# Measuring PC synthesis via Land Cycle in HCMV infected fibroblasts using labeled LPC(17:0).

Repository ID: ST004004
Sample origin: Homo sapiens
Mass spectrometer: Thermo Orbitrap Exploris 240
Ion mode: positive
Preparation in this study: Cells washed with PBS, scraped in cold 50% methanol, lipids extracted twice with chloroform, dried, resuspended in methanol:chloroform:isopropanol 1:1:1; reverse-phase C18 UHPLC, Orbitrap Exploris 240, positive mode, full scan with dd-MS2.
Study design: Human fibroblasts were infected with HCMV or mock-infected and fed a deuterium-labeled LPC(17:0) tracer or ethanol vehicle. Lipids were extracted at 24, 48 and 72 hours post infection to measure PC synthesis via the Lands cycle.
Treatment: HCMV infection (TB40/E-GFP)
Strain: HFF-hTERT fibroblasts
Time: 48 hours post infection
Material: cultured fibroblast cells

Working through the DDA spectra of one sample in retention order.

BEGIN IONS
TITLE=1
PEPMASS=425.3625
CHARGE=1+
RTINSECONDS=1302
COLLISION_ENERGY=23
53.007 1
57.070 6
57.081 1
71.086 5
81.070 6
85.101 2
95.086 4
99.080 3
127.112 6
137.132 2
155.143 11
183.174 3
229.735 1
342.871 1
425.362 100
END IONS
Fragment formulas: 155.143 C10H19O+, 81.070 C6H9+, 57.070 C4H9+. The ion is C26H49O4+.

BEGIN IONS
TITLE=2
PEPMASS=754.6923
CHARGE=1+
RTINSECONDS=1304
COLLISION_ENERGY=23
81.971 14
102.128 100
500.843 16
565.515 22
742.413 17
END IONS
The ion is C46H92NO6+. Likely class: Glycerolipids.

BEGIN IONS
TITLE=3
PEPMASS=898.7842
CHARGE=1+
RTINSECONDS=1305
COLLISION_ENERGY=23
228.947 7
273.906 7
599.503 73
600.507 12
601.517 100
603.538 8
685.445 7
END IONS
Level 3: TG 54:5 | C57H100O6 | [M+NH4]+.

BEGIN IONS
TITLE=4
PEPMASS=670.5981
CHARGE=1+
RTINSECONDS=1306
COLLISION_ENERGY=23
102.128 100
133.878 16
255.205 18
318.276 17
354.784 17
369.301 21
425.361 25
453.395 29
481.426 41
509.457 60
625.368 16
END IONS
Main product ions: 509.457 C32H61O4+, 481.426 C30H57O4+. The ion is C40H80NO6+. Likely class: Glycerolipids.

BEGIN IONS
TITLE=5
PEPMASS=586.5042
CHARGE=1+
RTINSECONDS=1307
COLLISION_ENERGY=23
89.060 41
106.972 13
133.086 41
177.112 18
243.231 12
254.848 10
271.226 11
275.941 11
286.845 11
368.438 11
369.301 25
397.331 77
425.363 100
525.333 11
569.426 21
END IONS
Main product ions: 425.363 C26H49O4+, 397.331 C24H45O4+, 369.301 C22H41O4+, 271.226 C16H31O3+, 243.231 C15H31O2+. Tentative composition C34H68NO6+.
